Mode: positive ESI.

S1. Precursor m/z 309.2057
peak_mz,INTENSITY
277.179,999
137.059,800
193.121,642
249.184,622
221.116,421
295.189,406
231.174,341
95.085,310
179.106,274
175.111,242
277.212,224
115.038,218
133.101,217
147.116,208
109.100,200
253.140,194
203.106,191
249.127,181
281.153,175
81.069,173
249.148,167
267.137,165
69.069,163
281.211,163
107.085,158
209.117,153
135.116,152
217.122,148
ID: The ion is C18H29O4+. Confidence 0.97. Observed at 539 s.
Assigned peaks: m/z 295.189 C17H27O4+ (CH2 lost) | m/z 281.211 C17H29O3+ (CO lost) | m/z 277.179 C17H25O3+ (CH4O lost) | m/z 249.184 C16H25O2+ (C2H4O2 lost) | m/z 249.148 C15H21O3+ (C3H8O lost) | m/z 231.174 C16H23O+ (C2H6O3 lost) | m/z 221.116 C13H17O3+ (C5H12O lost) | m/z 209.117 C12H17O3+ | m/z 193.121 C12H17O2+ | m/z 179.106 C11H15O2+ | m/z 175.111 C12H15O+ | m/z 147.116 C11H15+ | m/z 137.059 C8H9O2+ | m/z 135.116 C10H15+ | m/z 133.101 C10H13+ | m/z 115.038 C5H7O3+ | m/z 109.100 C8H13+ | m/z 107.085 C8H11+ | m/z 95.085 C7H11+ | m/z 81.069 C6H9+ | m/z 69.069 C5H9+

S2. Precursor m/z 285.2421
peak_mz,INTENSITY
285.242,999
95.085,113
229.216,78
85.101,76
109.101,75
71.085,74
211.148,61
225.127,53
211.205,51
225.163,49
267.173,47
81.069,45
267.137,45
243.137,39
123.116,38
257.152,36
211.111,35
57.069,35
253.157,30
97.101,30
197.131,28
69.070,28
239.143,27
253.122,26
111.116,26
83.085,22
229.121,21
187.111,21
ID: The ion is C17H33O3+. Confidence 1.00. Observed at 540 s.
Assigned peaks: m/z 285.242 precursor | m/z 229.216 C14H29O2+ (C3H4O lost) | m/z 211.205 C14H27O+ (C3H6O2 lost) | m/z 123.116 C9H15+ | m/z 111.116 C8H15+ | m/z 109.101 C8H13+ | m/z 97.101 C7H13+ | m/z 95.085 C7H11+ | m/z 85.101 C6H13+ | m/z 83.085 C6H11+ | m/z 81.069 C6H9+ | m/z 71.085 C5H11+ | m/z 69.070 C5H9+ | m/z 57.069 C4H9+

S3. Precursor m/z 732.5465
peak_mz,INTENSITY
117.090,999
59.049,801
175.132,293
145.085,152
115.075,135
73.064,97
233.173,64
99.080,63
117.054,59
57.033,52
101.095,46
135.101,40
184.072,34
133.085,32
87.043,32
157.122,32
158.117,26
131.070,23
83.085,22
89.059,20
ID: Best structure, with high confidence: PPG (12), CC(O)COC(C)COC(C)COC(C)COC(C)COC(C)COC(C)COC(C)COC(C)COC(C)COC(C)COC(C)CO (C36H74O13, [M+NH4]+). Class: Organooxygen compounds. Confidence 0.92. Observed at 543 s.
Assigned peaks: m/z 233.173 C12H25O4+ | m/z 175.132 C9H19O3+ | m/z 145.085 C7H13O3+ | m/z 135.101 C6H15O3+ | m/z 117.090 C6H13O2+ | m/z 117.054 C5H9O3+ | m/z 115.075 C6H11O2+ | m/z 101.095 C6H13O+ | m/z 99.080 C6H11O+ | m/z 73.064 C4H9O+ | m/z 59.049 C3H7O+ | m/z 57.033 C3H5O+
Candidates for C36H74O13 [M+NH4]+, with the chance of each: PPG (12), CC(O)COC(C)COC(C)COC(C)COC(C)COC(C)COC(C)COC(C)COC(C)COC(C)COC(C)COC(C)CO 92% | none of these 8%

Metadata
Source given for the study: environmental samples
Acquired on: LTQ Orbitrap Elite
Extract: PPL solid-phase extraction
Site: Border Field
Material: seawater or river water
Setting: surf zone
Latitude and longitude as deposited: 32.54 N, 117.13 W
Method: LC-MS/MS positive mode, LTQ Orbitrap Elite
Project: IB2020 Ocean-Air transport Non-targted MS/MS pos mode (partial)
